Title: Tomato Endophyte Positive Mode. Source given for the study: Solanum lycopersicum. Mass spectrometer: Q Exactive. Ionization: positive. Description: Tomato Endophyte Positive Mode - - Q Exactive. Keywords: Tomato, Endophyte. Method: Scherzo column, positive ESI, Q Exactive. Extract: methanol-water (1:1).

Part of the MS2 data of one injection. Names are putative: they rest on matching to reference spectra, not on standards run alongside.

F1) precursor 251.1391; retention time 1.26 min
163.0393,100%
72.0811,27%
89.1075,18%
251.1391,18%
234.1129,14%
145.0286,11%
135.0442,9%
Level 2: Caffeoyl putrescin | C13H18N2O3 | [M+H]+ | NCCCCNC(=O)C=Cc1ccc(O)c(O)c1 Isomers are not excluded.
Peak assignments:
  251.1391 precursor
  234.1129 C13H16NO3+ (loss of NH3)
  163.0393 C9H7O3+ caffeoyl acylium
  135.0442 C8H7O2+ from *C=Cc1ccc(O)c(O)c1
  89.1075 C4H13N2+ from *NCCCCN
  72.0811 C4H10N+ from *CCCCN

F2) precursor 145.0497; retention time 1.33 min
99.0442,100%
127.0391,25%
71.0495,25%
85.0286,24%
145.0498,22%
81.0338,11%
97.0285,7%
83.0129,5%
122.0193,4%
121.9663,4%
Composition C6H9O4+; not identified further.
Peak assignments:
  145.0498 precursor
  127.0391 C6H7O3+ (loss of H2O)
  99.0442 C5H7O2+ (loss of CH2O2)
  97.0285 C5H5O2+ (loss of CH4O2)
  85.0286 C4H5O2+ (loss of C2H4O2)
  83.0129 C4H3O2+ (loss of C2H6O2)
  81.0338 C5H5O+ (loss of CH2O2 + H2O)
  71.0495 C4H7O+ (loss of C2H2O3)

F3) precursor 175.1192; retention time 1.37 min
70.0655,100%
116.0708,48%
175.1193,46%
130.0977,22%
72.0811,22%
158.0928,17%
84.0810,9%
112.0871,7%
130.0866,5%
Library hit: Arginine; C6H14N4O2; [M+H]+; C(=O)(O)C(N)CCCNC(=N)N. Belongs to Organic acids and derivatives / Carboxylic acids and derivatives.
Peak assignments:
  175.1193 precursor
  158.0928 C6H12N3O2+ (loss of NH3)
  130.0977 C5H12N3O+ (loss of CH3NO)
  116.0708 C5H10NO2+ from *CCCC(N)C(=O)O
  112.0871 C5H10N3+ (loss of CH5NO2)
  72.0811 C4H10N+ (loss of C2H5N3O2)
  70.0655 C4H8N+ (loss of C2H7N3O2)

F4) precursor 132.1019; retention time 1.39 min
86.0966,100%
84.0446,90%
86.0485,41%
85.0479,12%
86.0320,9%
C6H14NO2+; most likely C6H13NO2 as [M+H]+. No structure assigned. Likely class: Carboxylic acids and derivatives.
Peak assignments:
  86.0966 C5H12N+ (loss of CH2O2)
  84.0446 C4H6NO+ (loss of C2H8O)
Ranked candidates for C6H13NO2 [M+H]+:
  Leucine, CC(C)CC(N)C(=O)O: 7%
  Isoleucine, CCC(C)C(N)C(=O)O: 4%
  something else: 89%

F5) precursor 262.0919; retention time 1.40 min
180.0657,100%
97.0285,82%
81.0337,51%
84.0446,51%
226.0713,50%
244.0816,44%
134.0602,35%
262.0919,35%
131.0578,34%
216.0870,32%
Composition C10H16NO7+; not identified further.
Peak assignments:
  262.0919 precursor
  244.0816 C10H14NO6+ (loss of H2O)
  226.0713 C10H12NO5+ (loss of 2 H2O)
  216.0870 C9H14NO5+ (loss of CH2O2)
  180.0657 C9H10NO3+ (loss of CH6O4)
  134.0602 C8H8NO+ (loss of C2H8O6)
  97.0285 C5H5O2+ (loss of C5H11NO5)
  84.0446 C4H6NO+ (loss of C6H10O6)
  81.0337 C5H5O+ (loss of C5H11NO6)

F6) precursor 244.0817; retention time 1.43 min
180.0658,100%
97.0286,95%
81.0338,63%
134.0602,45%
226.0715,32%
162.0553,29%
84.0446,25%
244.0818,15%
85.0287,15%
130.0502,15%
Composition C10H14NO6+; not identified further. Likely class: Carboxylic acids and derivatives.
Peak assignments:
  244.0818 precursor
  226.0715 C10H12NO5+ (loss of H2O)
  180.0658 C9H10NO3+ (loss of CH2O2 + H2O)
  162.0553 C9H8NO2+ (loss of CH6O4)
  134.0602 C8H8NO+ (loss of C2H6O5)
  130.0502 C5H8NO3+ (loss of C5H6O3)
  97.0286 C5H5O2+ (loss of C5H9NO4)
  85.0287 C4H5O2+ (loss of C6H9NO4)
  84.0446 C4H6NO+ (loss of C6H8O5)
  81.0338 C5H5O+ (loss of C5H9NO5)

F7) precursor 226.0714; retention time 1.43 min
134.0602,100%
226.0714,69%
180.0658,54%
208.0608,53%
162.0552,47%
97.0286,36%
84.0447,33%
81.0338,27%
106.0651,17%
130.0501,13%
Composition C10H12NO5+; not identified further. Likely class: Carboxylic acids and derivatives.
Peak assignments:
  226.0714 precursor
  208.0608 C10H10NO4+ (loss of H2O)
  180.0658 C9H10NO3+ (loss of CH2O2)
  162.0552 C9H8NO2+ (loss of CH2O2 + H2O)
  134.0602 C8H8NO+ (loss of C2H4O4)
  130.0501 C5H8NO3+ (loss of C5H4O2)
  106.0651 C7H8N+ (loss of C3H4O5)
  97.0286 C5H5O2+ (loss of C5H7NO3)
  84.0447 C4H6NO+ (loss of C6H6O4)
  81.0338 C5H5O+ (loss of C5H7NO4)

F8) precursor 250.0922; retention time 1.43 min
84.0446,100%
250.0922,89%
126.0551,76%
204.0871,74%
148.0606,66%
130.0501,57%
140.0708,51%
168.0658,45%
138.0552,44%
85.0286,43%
C9H16NO7+; most likely C9H15NO7 as [M+H]+. No structure assigned. Likely class: Carboxylic acids and derivatives.
Peak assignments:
  250.0922 precursor
  204.0871 C8H14NO5+ (loss of CH2O2)
  168.0658 C8H10NO3+ (loss of CH6O4)
  148.0606 C5H10NO4+ (loss of C4H6O3)
  140.0708 C7H10NO2+ (loss of C2H6O5)
  138.0552 C7H8NO2+ (loss of C2H8O5)
  130.0501 C5H8NO3+ (loss of C4H8O4)
  126.0551 C6H8NO2+ (loss of C3H8O5)
  85.0286 C4H5O2+ (loss of C5H11NO5)
  84.0446 C4H6NO+ (loss of C5H10O6)
Ranked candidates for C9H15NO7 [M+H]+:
  O=C(O)CCC(NCCC(O)C(=O)O)C(=O)O (in silico): 15%
  CC(N=CC1(O)OCC(O)C(O)C1O)C(=O)O: 3%
  O=C(O)CCC(NCC(O)CC(=O)O)C(=O)O (in silico): 3%
  something else: 79%

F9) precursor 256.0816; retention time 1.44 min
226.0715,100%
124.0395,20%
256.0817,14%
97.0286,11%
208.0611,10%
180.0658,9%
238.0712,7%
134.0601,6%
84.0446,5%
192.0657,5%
Composition C11H14NO6+; not identified further.
Peak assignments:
  256.0817 precursor
  238.0712 C11H12NO5+ (loss of H2O)
  226.0715 C10H12NO5+ (loss of CH2O)
  208.0611 C10H10NO4+ (loss of CH4O2)
  192.0657 C10H10NO3+ (loss of CH2O2 + H2O)
  180.0658 C9H10NO3+ (loss of C2H4O3)
  134.0601 C8H8NO+ (loss of C3H6O5)
  124.0395 C6H6NO2+ (loss of C5H8O4)
  97.0286 C5H5O2+ (loss of C6H9NO4)
  84.0446 C4H6NO+ (loss of C7H8O5)
Ranked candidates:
  ribosylnicotinic acid, O=C([O-])c1ccc[n+](C2OC(CO)C(O)C2O)c1 as [M+H]+: 7%
  O=C(CN1C(=O)CCC1C(=O)O)C(O)C(O)C(O)CO as [M+H-2H2O]+: 3%
  something else: 90%

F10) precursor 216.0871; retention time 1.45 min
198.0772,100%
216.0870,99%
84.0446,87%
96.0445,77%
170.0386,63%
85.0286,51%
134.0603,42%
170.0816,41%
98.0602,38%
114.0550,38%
Composition C9H14NO5+; not identified further.
Peak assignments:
  216.0870 precursor
  198.0772 C9H12NO4+ (loss of H2O)
  170.0816 C8H12NO3+ (loss of CH2O2)
  134.0603 C8H8NO+ (loss of CH6O4)
  114.0550 C5H8NO2+ (loss of C4H6O3)
  98.0602 C5H8NO+ (loss of C4H6O4)
  96.0445 C5H6NO+ (loss of C4H8O4)
  85.0286 C4H5O2+ (loss of C5H9NO3)
  84.0446 C4H6NO+ (loss of C5H8O4)

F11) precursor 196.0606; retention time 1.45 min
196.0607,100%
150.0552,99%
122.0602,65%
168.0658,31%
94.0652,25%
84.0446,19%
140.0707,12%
Composition C9H10NO4+; not identified further.
Peak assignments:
  196.0607 precursor
  168.0658 C8H10NO3+ (loss of CO)
  150.0552 C8H8NO2+ (loss of CH2O2)
  140.0707 C7H10NO2+ (loss of C2O2)
  122.0602 C7H8NO+ (loss of C2H2O3)
  94.0652 C6H8N+ (loss of C3H2O4)
  84.0446 C4H6NO+ (loss of C5H4O3)

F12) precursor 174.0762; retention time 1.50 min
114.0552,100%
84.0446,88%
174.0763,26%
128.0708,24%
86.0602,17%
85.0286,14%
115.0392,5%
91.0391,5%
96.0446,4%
Level 3: related to the [M+H]+ ion of N-acetyl-dl-glutamic acid, CC(=O)NC(CCC(=O)O)C(=O)O, with -O (-15.9949 Da). Likely C7H11NO4, observed as [M+H]+. Suggests one oxygen fewer (a deoxy form). The link is tentative.
Peak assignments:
  174.0763 precursor
  128.0708 C6H10NO2+ (loss of CH2O2)
  114.0552 C5H8NO2+ (loss of C2H4O2)
  86.0602 C4H8NO+ (loss of C3H4O3)
  84.0446 C4H6NO+ (loss of C3H6O3)

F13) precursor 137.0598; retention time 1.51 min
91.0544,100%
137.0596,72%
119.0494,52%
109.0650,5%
C8H9O2+; most likely C8H8O2 as [M+H]+. No structure assigned.
Peak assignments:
  137.0596 precursor
  119.0494 C8H7O+ (loss of H2O)
  109.0650 C7H9O+ (loss of CO)
  91.0544 C7H7+ (loss of CH2O2)
Ranked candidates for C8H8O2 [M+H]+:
  Phenylacetic acid, O=C(O)Cc1ccccc1: 34%
  2'-Hydroxyacetophenone, CC(=O)c1ccccc1O: 5%
  3,4-Dihydroxystyrene, C=Cc1ccc(O)c(O)c1: 4%
  something else: 57%

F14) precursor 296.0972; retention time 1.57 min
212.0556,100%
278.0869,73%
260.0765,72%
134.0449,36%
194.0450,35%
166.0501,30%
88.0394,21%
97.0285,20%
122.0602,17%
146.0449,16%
C10H18NO9+; most likely C10H17NO9 as [M+H]+. No structure assigned. Likely class: Carboxylic acids and derivatives.
Peak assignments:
  278.0869 C10H16NO8+ (loss of H2O)
  260.0765 C10H14NO7+ (loss of 2 H2O)
  212.0556 C9H10NO5+ (loss of CH8O4)
  194.0450 C9H8NO4+ (loss of CH10O5)
  166.0501 C8H8NO3+ (loss of C2H10O6)
  146.0449 C5H8NO4+ (loss of C5H10O5)
  134.0449 C4H8NO4+ (loss of C6H10O5)
  122.0602 C7H8NO+ (loss of C3H10O8)
  97.0285 C5H5O2+ (loss of C5H13NO7)
  88.0394 C3H6NO2+
Ranked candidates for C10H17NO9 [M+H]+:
  O=C(O)CC(NCC(=O)C(O)C(O)C(O)CO)C(=O)O: 27%
  O=C(O)CC(NCC1(O)OC(CO)C(O)C1O)C(=O)O: 6%
  something else: 67%

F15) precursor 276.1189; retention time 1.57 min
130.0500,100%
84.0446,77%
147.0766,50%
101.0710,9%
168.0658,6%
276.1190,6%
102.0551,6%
Composition C10H18N3O6+; not identified further. Likely class: Carboxylic acids and derivatives.
Peak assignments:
  276.1190 precursor
  168.0658 C8H10NO3+ (loss of C2H8N2O3)
  147.0766 C5H11N2O3+ (loss of C5H7NO3)
  130.0500 C5H8NO3+ (loss of C5H10N2O3)
  102.0551 C4H8NO2+ (loss of C6H10N2O4)
  101.0710 C4H9N2O+ (loss of C6H9NO5)
  84.0446 C4H6NO+ (loss of C6H12N2O5)

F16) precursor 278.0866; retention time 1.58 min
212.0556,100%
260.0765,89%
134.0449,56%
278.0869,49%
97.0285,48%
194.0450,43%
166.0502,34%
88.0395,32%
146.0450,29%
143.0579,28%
Composition C10H16NO8+; not identified further. Likely class: Carboxylic acids and derivatives.
Peak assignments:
  278.0869 precursor
  260.0765 C10H14NO7+ (loss of H2O)
  212.0556 C9H10NO5+ (loss of CH6O3)
  194.0450 C9H8NO4+ (loss of CH8O4)
  166.0502 C8H8NO3+ (loss of C2H8O5)
  146.0450 C5H8NO4+ (loss of C5H8O4)
  134.0449 C4H8NO4+ (loss of C6H8O4)
  97.0285 C5H5O2+ (loss of C5H11NO6)
  88.0395 C3H6NO2+ (loss of C7H10O6)

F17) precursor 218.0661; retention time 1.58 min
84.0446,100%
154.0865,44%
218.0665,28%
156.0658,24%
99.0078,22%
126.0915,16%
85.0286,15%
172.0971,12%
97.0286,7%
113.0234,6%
Composition C8H12NO6+; not identified further.
Peak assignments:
  218.0665 precursor
  156.0658 C7H10NO3+ (loss of CH2O3)
  113.0234 C5H5O3+ (loss of C3H7NO3)
  99.0078 C4H3O3+ (loss of C4H9NO3)
  97.0286 C5H5O2+ (loss of C3H7NO4)
  85.0286 C4H5O2+ (loss of C4H7NO4)
  84.0446 C4H6NO+ (loss of C4H6O5)
Ranked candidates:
  CC1=NC2C(O1)OC(C(=O)O)C(O)C2O as [M+H]+: 9%
  C#CNC1OC(C(=O)O)C(O)C(O)C1O as [M+H]+ (in silico): 6%
  N-acetyl-3,4,5,6-tetrahydroxyoxane-2-carboxamide, CC(=O)NC(=O)C1OC(O)C(O)C(O)C1O as [M+H-H2O]+: 3%
  something else: 82%

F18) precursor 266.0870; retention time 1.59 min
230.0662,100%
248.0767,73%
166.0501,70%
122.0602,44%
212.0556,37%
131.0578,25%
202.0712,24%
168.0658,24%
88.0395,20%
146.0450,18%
C9H16NO8+; most likely C9H15NO8 as [M+H]+. No structure assigned.
Peak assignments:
  248.0767 C9H14NO7+ (loss of H2O)
  230.0662 C9H12NO6+ (loss of 2 H2O)
  212.0556 C9H10NO5+ (loss of 3 H2O)
  202.0712 C8H12NO5+ (loss of CH2O2 + H2O)
  168.0658 C8H10NO3+ (loss of CH6O5)
  166.0501 C8H8NO3+ (loss of CH8O5)
  146.0450 C5H8NO4+ (loss of C4H8O4)
  122.0602 C7H8NO+ (loss of C2H8O7)
  88.0395 C3H6NO2+ (loss of C6H10O6)
Ranked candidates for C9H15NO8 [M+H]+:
  O=C(O)CC(NCC(=O)C(O)C(O)CO)C(=O)O (in silico): 14%
  O=C(O)CC(NCC1(O)OCC(O)C1O)C(=O)O (in silico): 3%
  something else: 83%

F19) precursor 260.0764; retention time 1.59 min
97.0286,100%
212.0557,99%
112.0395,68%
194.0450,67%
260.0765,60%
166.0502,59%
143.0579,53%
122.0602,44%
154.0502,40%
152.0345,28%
Composition C10H14NO7+; not identified further.
Peak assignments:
  260.0765 precursor
  212.0557 C9H10NO5+ (loss of CH4O2)
  194.0450 C9H8NO4+ (loss of CH6O3)
  166.0502 C8H8NO3+ (loss of C2H6O4)
  154.0502 C7H8NO3+ (loss of C3H6O4)
  152.0345 C7H6NO3+ (loss of C3H8O4)
  122.0602 C7H8NO+ (loss of C3H6O6)
  112.0395 C5H6NO2+ (loss of C5H8O5)
  97.0286 C5H5O2+ (loss of C5H9NO5)

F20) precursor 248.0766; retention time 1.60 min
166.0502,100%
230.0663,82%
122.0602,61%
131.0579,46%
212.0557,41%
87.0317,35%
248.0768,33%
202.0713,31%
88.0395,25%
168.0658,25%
Composition C9H14NO7+; not identified further.
Peak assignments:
  248.0768 precursor
  230.0663 C9H12NO6+ (loss of H2O)
  212.0557 C9H10NO5+ (loss of 2 H2O)
  202.0713 C8H12NO5+ (loss of CH2O2)
  168.0658 C8H10NO3+ (loss of CH4O4)
  166.0502 C8H8NO3+ (loss of CH6O4)
  122.0602 C7H8NO+ (loss of C2H6O6)
  88.0395 C3H6NO2+ (loss of C6H8O5)

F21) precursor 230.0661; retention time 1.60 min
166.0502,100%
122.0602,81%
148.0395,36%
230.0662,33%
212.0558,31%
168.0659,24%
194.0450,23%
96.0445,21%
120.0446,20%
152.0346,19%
Composition C9H12NO6+; not identified further.
Peak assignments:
  230.0662 precursor
  212.0558 C9H10NO5+ (loss of H2O)
  194.0450 C9H8NO4+ (loss of 2 H2O)
  168.0659 C8H10NO3+ (loss of CH2O3)
  166.0502 C8H8NO3+ (loss of CH2O2 + H2O)
  152.0346 C7H6NO3+ (loss of C2H6O3)
  148.0395 C8H6NO2+ (loss of CH6O4)
  122.0602 C7H8NO+ (loss of C2H4O5)
  120.0446 C7H6NO+ (loss of C2H6O5)
  96.0445 C5H6NO+ (loss of C4H6O5)

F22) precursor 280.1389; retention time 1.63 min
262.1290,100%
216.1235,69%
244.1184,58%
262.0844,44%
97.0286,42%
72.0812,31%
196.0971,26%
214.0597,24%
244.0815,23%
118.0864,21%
C11H22NO7+; most likely C11H21NO7 as [M+H]+. No structure assigned.
Peak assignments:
  262.1290 C11H20NO6+ (loss of H2O)
  244.1184 C11H18NO5+ (loss of 2 H2O)
  216.1235 C10H18NO4+ (loss of CH2O2 + H2O)
  196.0971 C10H14NO3+ (loss of CH8O4)
  118.0864 C5H12NO2+ (loss of C6H10O5)
  97.0286 C5H5O2+ (loss of C6H17NO5)
  72.0812 C4H10N+

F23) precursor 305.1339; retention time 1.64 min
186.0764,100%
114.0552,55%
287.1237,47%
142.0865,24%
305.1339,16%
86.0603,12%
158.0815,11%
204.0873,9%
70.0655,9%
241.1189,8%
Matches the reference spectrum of Deoxymugineic acid (DMA). Formula C12H20N2O7, ion [M+H]+, structure O=C(O)C(CCN1CCC1C(=O)O)NCCC(O)C(=O)O. Belongs to Organic acids and derivatives > Carboxylic acids and derivatives.
Peak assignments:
  305.1339 precursor
  287.1237 C12H19N2O6+ (loss of H2O)
  241.1189 C11H17N2O4+ (loss of CH2O2 + H2O)
  204.0873 C8H14NO5+ from *CCC(NCCC(O)C(=O)O)C(=O)O
  186.0764 C8H12NO4+ from *C(CCN1CCC1C(=O)O)C(=O)O
  158.0815 C7H12NO3+ (loss of C5H9NO4)
  142.0865 C7H12NO2+ (loss of C5H9NO5)
  114.0552 C5H8NO2+ from *CN1CCC1C(=O)O
  86.0603 C4H8NO+
  70.0655 C4H8N+

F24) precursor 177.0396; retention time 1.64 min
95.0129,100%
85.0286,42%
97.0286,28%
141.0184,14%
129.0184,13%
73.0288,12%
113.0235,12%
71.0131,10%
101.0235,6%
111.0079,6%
[M+H]+ of Ascorbic acid (C6H8O6); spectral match. O=C1OC(C(O)CO)C(O)=C1O Alternative with the same formula: OCC(O)c1oc(O)c(O)c1O.
Peak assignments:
  141.0184 C6H5O4+ (loss of 2 H2O)
  129.0184 C5H5O4+ (loss of CH4O2)
  113.0235 C5H5O3+ (loss of CH2O2 + H2O)
  111.0079 C5H3O3+ (loss of CH6O3)
  101.0235 C4H5O3+ (loss of C2H4O3)
  97.0286 C5H5O2+ (loss of CH4O4)
  95.0129 C5H3O2+ (loss of CH6O4)
  85.0286 C4H5O2+ (loss of C2H4O4)
  73.0288 C3H5O2+ (loss of C3H4O4)
  71.0131 C3H3O2+ (loss of C3H6O4)

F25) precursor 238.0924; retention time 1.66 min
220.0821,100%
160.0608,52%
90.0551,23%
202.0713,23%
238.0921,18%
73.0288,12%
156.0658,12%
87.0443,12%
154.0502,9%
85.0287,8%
C8H16NO7+; most likely C8H15NO7 as [M+H]+. No structure assigned.
Peak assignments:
  238.0921 precursor
  220.0821 C8H14NO6+ (loss of H2O)
  202.0713 C8H12NO5+ (loss of 2 H2O)
  160.0608 C6H10NO4+ (loss of C2H6O3)
  156.0658 C7H10NO3+ (loss of CH6O4)
  154.0502 C7H8NO3+ (loss of CH8O4)
  90.0551 C3H8NO2+ (loss of C5H8O5)
  87.0443 C4H7O2+ (loss of C4H9NO5)
  85.0287 C4H5O2+ (loss of C4H11NO5)
  73.0288 C3H5O2+ (loss of C5H11NO5)
Ranked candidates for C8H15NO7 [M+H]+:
  2-(2,3,4,5,6-pentahydroxyhexylideneamino)acetic acid, O=C(O)CN=CC(O)C(O)C(O)C(O)CO: 7%
  CC(NC(=O)C(O)C(O)C(O)CO)C(=O)O (in silico): 6%
  O=CC(NCC(=O)O)C(O)C(O)C(O)CO: 6%
  something else: 81%

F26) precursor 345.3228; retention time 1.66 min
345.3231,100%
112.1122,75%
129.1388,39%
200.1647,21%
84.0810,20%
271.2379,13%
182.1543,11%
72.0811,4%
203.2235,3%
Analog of 3-hydroxydecanoyl spermine (CCCCCCCC(O)CC(=O)NCCCNCCCCNCCCN); mass difference -28.0313, -C2H4. Ion C18H41N4O2+, neutral C18H40N4O2. Reads as C2H4 fewer (chain two carbons shorter). The link is tentative.
Peak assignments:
  345.3231 precursor
  271.2379 C15H31N2O2+ (loss of C3H10N2)
  200.1647 C11H22NO2+ (loss of C7H19N3)
  182.1543 C11H20NO+ (loss of C7H21N3O)
  129.1388 C7H17N2+
  112.1122 C7H14N+
  84.0810 C5H10N+
  72.0811 C4H10N+

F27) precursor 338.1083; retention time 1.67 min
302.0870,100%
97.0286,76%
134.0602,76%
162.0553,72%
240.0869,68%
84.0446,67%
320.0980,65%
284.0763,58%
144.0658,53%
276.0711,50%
Composition C12H20NO10+; not identified further.
Peak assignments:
  320.0980 C12H18NO9+ (loss of H2O)
  302.0870 C12H16NO8+ (loss of 2 H2O)
  284.0763 C12H14NO7+ (loss of 3 H2O)
  276.0711 C10H14NO8+ (loss of C2H6O2)
  240.0869 C11H14NO5+ (loss of CH6O5)
  162.0553 C9H8NO2+ (loss of C3H12O8)
  144.0658 C6H10NO3+ (loss of C6H10O7)
  134.0602 C8H8NO+
  97.0286 C5H5O2+
  84.0446 C4H6NO+

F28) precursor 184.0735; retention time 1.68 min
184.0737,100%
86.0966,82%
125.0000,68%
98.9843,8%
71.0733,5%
C5H15NO4P, seen as [M]+. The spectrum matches Phosphocholine, C[N+](C)(C)CCOP(=O)(O)O (MSI level 2). Compound class: Organic nitrogen compounds > Organonitrogen compounds.
Peak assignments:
  184.0737 precursor
  125.0000 C2H6O4P+ (loss of C3H9N)
  98.9843 H4O4P+ (loss of C5H11N)
  86.0966 C5H12N+ (loss of H3PO4)

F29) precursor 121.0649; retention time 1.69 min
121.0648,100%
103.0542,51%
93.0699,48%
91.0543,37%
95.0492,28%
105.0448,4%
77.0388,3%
Composition C8H9O+; not identified further.
Peak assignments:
  121.0648 precursor
  103.0542 C8H7+ (loss of H2O)
  95.0492 C6H7O+ (loss of C2H2)
  93.0699 C7H9+ (loss of CO)
  91.0543 C7H7+ (loss of CH2O)
  77.0388 C6H5+ (loss of C2H4O)

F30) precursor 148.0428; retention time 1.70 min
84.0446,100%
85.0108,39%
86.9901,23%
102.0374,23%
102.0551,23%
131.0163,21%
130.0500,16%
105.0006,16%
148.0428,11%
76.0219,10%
Composition C5H10NO2S+; not identified further. Likely class: Carboxylic acids and derivatives.
Peak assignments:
  148.0428 precursor
  131.0163 C5H7O2S+ (loss of NH3)
  105.0006 C3H5O2S+ (loss of C2H5N)
  102.0551 C4H8NO2+ (loss of CH2S)
  102.0374 C4H8NS+ (loss of CH2O2)
  86.9901 C3H3OS+ (loss of C2H7NO)
  85.0108 C4H5S+ (loss of CH5NO2)
  84.0446 C4H6NO+ (loss of CH4OS)
  76.0219 C2H6NS+ (loss of C3H4O2)

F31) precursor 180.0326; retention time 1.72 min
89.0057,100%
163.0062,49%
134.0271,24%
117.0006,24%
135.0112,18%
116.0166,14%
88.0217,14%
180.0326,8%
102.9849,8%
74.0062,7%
Putatively S-carboxymethyl-l-cysteine (C5H9NO4S, [M+H]+): NC(CSCC(=O)O)C(=O)O. Belongs to Organic acids and derivatives > Carboxylic acids and derivatives.
Peak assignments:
  180.0326 precursor
  163.0062 C5H7O4S+ (loss of NH3)
  135.0112 C4H7O3S+ (loss of CH3NO)
  134.0271 C4H8NO2S+ (loss of CH2O2)
  117.0006 C4H5O2S+ (loss of CH5NO2)
  116.0166 C4H6NOS+ (loss of CH2O2 + H2O)
  102.9849 C3H3O2S+ (loss of C2H7NO2)
  89.0057 C3H5OS+ (loss of C2H5NO3)
  88.0217 C3H6NS+ (loss of C2H4O4)
  74.0062 C2H4NS+ (loss of C3H6O4)

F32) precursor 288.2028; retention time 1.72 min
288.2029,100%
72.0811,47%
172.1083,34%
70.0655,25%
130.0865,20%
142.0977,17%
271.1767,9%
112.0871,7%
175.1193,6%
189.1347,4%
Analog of Valylarginine (CC(C)C(N)C(=O)NC(CCCN=C(N)N)C(=O)O); mass difference +14.0157, +CH2. So [M+H]+ of C12H25N5O3. Reads as one more CH2 (methylated form or homolog). The link is tentative.
Peak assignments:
  288.2029 precursor
  271.1767 C12H23N4O3+ (loss of NH3)
  189.1347 C7H17N4O2+ (loss of C5H9NO)
  175.1193 C6H15N4O2+ (loss of C6H11NO)
  172.1083 C7H14N3O2+ (loss of C5H12N2O)
  142.0977 C6H12N3O+ (loss of C6H14N2O2)
  130.0865 C6H12NO2+ (loss of C6H14N4O)
  112.0871 C5H10N3+ (loss of C7H16N2O3)
  72.0811 C4H10N+
  70.0655 C4H8N+

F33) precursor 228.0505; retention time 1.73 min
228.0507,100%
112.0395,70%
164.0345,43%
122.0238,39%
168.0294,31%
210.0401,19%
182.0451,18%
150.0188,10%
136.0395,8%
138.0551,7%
C9H10NO6+; most likely C9H9NO6 as [M+H]+. No structure assigned. Likely class: Carboxylic acids and derivatives.
Peak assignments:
  228.0507 precursor
  210.0401 C9H8NO5+ (loss of H2O)
  182.0451 C8H8NO4+ (loss of CH2O2)
  168.0294 C7H6NO4+ (loss of C2H4O2)
  164.0345 C8H6NO3+ (loss of CH2O2 + H2O)
  150.0188 C7H4NO3+ (loss of C2H6O3)
  138.0551 C7H8NO2+ (loss of C2H2O4)
  136.0395 C7H6NO2+ (loss of C2H4O4)
  122.0238 C6H4NO2+ (loss of C3H6O4)
  112.0395 C5H6NO2+ (loss of C4H4O4)

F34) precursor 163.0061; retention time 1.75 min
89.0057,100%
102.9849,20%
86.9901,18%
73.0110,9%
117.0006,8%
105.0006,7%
Composition C5H7O4S+; not identified further.
Peak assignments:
  117.0006 C4H5O2S+ (loss of CH2O2)
  105.0006 C3H5O2S+ (loss of C2H2O2)
  102.9849 C3H3O2S+ (loss of C2H4O2)
  89.0057 C3H5OS+ (loss of C2H2O3)
  86.9901 C3H3OS+ (loss of C2H4O3)
  73.0110 C3H5S+ (loss of C2H2O4)

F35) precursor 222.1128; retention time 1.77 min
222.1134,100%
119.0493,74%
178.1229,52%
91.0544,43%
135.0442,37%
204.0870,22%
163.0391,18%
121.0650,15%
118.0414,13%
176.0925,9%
Composition C12H16NO3+; not identified further.
Peak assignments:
  222.1134 precursor
  178.1229 C11H16NO+ (loss of CO2)
  163.0391 C9H7O3+ (loss of C3H9N)
  135.0442 C8H7O2+ (loss of C4H9NO)
  121.0650 C8H9O+ (loss of C4H7NO2)
  119.0493 C8H7O+ (loss of C4H9NO2)
  118.0414 C8H6O+•
  91.0544 C7H7+ (loss of C5H9NO3)

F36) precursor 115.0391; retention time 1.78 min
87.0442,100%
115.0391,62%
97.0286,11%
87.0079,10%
Composition C5H7O3+; not identified further.
Peak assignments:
  115.0391 precursor
  97.0286 C5H5O2+ (loss of H2O)
  87.0442 C4H7O2+ (loss of CO)
  87.0079 C3H3O3+ (loss of C2H4)

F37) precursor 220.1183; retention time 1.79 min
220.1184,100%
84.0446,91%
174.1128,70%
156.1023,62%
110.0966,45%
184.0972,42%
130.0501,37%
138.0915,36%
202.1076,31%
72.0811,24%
Level 3: related to the [M+H]+ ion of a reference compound, CC(CO)NC(CCC(=O)O)C(=O)O, with +CH2 (+14.0157 Da). Ion C9H18NO5+, neutral C9H17NO5. Suggests one more CH2 (methylated form or homolog). The formula is firmer than the structure.
Peak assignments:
  220.1184 precursor
  202.1076 C9H16NO4+ (loss of H2O)
  184.0972 C9H14NO3+ (loss of 2 H2O)
  174.1128 C8H16NO3+ (loss of CH2O2)
  156.1023 C8H14NO2+ (loss of CH2O2 + H2O)
  138.0915 C8H12NO+ (loss of CH6O4)
  130.0501 C5H8NO3+ (loss of C4H10O2)
  110.0966 C7H12N+ (loss of C2H6O5)
  84.0446 C4H6NO+ (loss of C5H12O4)
  72.0811 C4H10N+ (loss of C5H8O5)

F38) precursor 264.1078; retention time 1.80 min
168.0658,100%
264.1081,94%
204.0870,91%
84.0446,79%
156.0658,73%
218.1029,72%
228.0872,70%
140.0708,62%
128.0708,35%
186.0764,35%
C10H18NO7+; most likely C10H17NO7 as [M+H]+. No structure assigned. Likely class: Carboxylic acids and derivatives.
Peak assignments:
  264.1081 precursor
  228.0872 C10H14NO5+ (loss of 2 H2O)
  218.1029 C9H16NO5+ (loss of CH2O2)
  204.0870 C8H14NO5+ (loss of C2H4O2)
  186.0764 C8H12NO4+ (loss of C2H6O3)
  168.0658 C8H10NO3+ (loss of C2H8O4)
  156.0658 C7H10NO3+ (loss of C3H8O4)
  140.0708 C7H10NO2+ (loss of C3H8O5)
  128.0708 C6H10NO2+ (loss of C4H8O5)
  84.0446 C4H6NO+ (loss of C6H12O6)
Ranked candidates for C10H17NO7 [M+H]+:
  CC(O)C(NC(CCCC(=O)O)C(=O)O)C(=O)O: 27%
  something else: 73%
